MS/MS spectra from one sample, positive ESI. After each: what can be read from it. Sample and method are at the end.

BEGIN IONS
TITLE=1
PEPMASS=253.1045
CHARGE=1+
73.0287 2 C3H5O2+
87.0442 5 C4H7O2+
95.0490 3 C6H7O+
109.0648 2 C7H9O+
123.0440 3 C7H7O2+
123.0803 3
128.9859 3
139.0390 14 C7H7O3+
140.0427 3
146.9966 2
174.0260 2
183.0307 2
184.0965 2
185.0485 2
193.0843 2 C9H14NaO3+ loss of C2H4O2
213.0438 5
213.1104 3
227.0226 2
229.0385 6
231.0542 3
235.0951 4 C11H16NaO4+ loss of H2O
253.1046 100 C11H18NaO5+ (precursor)
END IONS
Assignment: Ion C11H18NaO5+, likely [M+Na]+ of C11H18O5; structure open. Estimated probability 0.94. tR 86 s.

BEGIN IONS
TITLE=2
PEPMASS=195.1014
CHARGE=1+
79.0544 3 C6H7+
89.0598 13
91.0542 5 C7H7+
93.0700 9 C7H9+
105.0699 8 C8H9+ loss of C3H6O3
107.0855 41 C8H11+ loss of C3H4O3
109.0650 3 C7H9O+ loss of C4H6O2
121.1012 10
131.0856 22 C10H11+ loss of CH2O2 + H2O
133.0859 3
133.1011 8 C10H13+ loss of CH2O3
135.0443 8 C8H7O2+ loss of C3H8O
135.0804 26 C9H11O+ loss of C2H4O2
137.0596 4 C8H9O2+ loss of C3H6O
149.0962 37 C10H13O+ loss of CH2O2
150.0911 3
150.1019 4
153.0910 12 C9H13O2+ loss of C2H2O
159.0804 4 C11H11O+ loss of 2 H2O
177.0910 36 C11H13O2+ loss of H2O
178.0941 4
195.1015 100 C11H15O3+ (precursor)
END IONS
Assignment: Composition C11H15O3+; not identified further. Estimated probability 1.00. tR 85 s.

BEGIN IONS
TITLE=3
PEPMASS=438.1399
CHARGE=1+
95.0492 2
123.0440 70 C7H7O2+
124.0474 5
139.0389 33 C7H7O3+
140.0423 2
149.0596 3
151.0390 16 C8H7O3+
159.0442 7 C10H7O2+
163.0390 14 C9H7O3+
177.0546 7 C10H9O3+
185.0596 3
187.0388 8 C11H7O3+
201.0541 2
205.0494 3
223.0937 2
229.0493 3
239.1255 2
243.0651 4
271.0597 3
289.0701 100 C15H13O6+
290.0735 18
END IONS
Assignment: Ion C20H24NO10+, likely [M+NH4]+ of C20H20O10; structure open. Likely class: Flavonoids. Estimated probability 0.99. tR 90 s.

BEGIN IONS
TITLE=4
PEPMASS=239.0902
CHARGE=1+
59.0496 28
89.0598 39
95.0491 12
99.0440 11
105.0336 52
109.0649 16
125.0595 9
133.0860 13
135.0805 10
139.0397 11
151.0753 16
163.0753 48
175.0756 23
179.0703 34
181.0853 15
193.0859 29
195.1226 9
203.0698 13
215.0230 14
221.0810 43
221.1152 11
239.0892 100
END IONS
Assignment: Unassigned. tR 85 s.

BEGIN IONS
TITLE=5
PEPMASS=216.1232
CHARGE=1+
81.0700 7 C6H9+
83.0493 7 C5H7O+
93.0700 16 C7H9+
95.0492 22 C6H7O+
95.0856 7 C7H11+
97.0649 9 C6H9O+
99.0441 55 C5H7O2+
101.0598 12 C5H9O2+
107.0855 12 C8H11+
109.0649 12 C7H9O+
111.0805 22 C7H11O+
121.0648 7 C8H9O+ loss of C2H9NO3
125.0963 8
135.0805 20 C9H11O+ loss of CH7NO3
137.0960 8 C9H13O+ loss of CH5NO3
139.0754 30 C8H11O2+ loss of C2H7NO2
151.0757 9 C9H11O2+ loss of CH7NO2
153.0911 29 C9H13O2+ loss of CH5NO2
163.0755 18 C10H11O2+ loss of 2 H2O + NH3
181.0860 100 C10H13O3+ loss of H2O + NH3
182.0894 12
199.0964 15 C10H15O4+ loss of NH3
END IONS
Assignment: Composition C10H18NO4+; not identified further. Estimated probability 1.00. tR 86 s.

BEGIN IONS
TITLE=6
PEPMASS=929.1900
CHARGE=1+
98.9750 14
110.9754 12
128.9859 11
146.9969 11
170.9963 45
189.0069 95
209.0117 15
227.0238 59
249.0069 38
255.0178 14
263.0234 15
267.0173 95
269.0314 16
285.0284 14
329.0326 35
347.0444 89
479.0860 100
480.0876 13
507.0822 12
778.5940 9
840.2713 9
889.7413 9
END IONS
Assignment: No confident match or formula. tR 90 s.

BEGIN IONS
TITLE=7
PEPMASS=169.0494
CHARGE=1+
67.0546 3
79.0544 10 C6H7+ loss of C2H2O4
81.0337 6 C5H5O+ loss of C3H4O3
81.0700 9 C6H9+ loss of C2O4
83.0493 3
95.0855 39
96.0889 3
97.0648 5 C6H9O+ loss of C2O3
105.0699 10
109.0284 33 C6H5O2+ loss of C2H4O2
109.0649 6
111.0442 5 C6H7O2+ loss of C2H2O2
123.0804 73
124.0756 9
124.0840 7
125.0597 8 C7H9O2+ loss of CO2
126.0311 18 C6H6O3+•
141.0546 100 C7H9O3+ loss of CO
142.0580 8
151.0754 18
154.0261 6
169.0496 62 C8H9O4+ (precursor)
END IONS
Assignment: Ion C8H9O4+, likely [M+H]+ of C8H8O4; structure open. Estimated probability 0.96. tR 89 s.
Structure candidates for C8H8O4 [M+H]+, most likely first: 2,6-Dimethoxyquinone, COC1=CC(=O)C=C(OC)C1=O: 0.18; 2,5-Dimethoxy-1,4-benzoquinone, COC1=CC(=O)C(OC)=CC1=O: 0.14; 4,5-dimethoxycyclohexa-3,5-diene-1,2-dione, COC1=CC(=O)C(=O)C=C1OC: 0.05; 3,5-dimethoxycyclohexa-3,5-diene-1,2-dione, COC1=CC(=O)C(=O)C(OC)=C1: 0.04; not listed: 0.59

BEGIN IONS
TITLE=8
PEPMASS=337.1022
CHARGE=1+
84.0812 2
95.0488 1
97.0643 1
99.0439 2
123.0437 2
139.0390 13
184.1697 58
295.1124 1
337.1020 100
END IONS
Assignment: Unknown. tR 88 s.

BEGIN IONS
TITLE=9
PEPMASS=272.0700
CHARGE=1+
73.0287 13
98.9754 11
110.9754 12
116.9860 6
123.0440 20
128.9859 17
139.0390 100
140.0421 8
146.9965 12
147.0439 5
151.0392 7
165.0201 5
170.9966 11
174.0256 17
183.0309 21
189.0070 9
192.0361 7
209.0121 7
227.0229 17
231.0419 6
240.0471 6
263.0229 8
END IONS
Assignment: Not annotated. tR 89 s.

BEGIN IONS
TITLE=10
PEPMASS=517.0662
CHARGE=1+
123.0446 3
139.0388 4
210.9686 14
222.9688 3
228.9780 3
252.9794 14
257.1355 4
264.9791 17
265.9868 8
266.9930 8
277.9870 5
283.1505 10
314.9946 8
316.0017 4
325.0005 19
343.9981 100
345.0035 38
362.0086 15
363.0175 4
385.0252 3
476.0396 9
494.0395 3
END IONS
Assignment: Unknown. tR 88 s.

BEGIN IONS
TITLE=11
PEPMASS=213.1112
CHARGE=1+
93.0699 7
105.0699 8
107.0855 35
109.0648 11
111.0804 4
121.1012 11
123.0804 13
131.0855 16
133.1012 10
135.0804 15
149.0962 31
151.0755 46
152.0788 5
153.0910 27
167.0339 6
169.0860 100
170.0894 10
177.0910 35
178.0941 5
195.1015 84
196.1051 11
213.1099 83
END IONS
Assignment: Unassigned. tR 85 s.

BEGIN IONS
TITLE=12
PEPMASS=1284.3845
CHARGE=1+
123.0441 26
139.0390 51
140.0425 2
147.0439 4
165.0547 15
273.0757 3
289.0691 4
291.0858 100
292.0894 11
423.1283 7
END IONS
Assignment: No annotation. tR 91 s.

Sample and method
Source: Homo sapiens
Instrument: Q Exactive
Extract: ethanol-water (9:1)
Time: day 1
Material: arm skin swab
Method: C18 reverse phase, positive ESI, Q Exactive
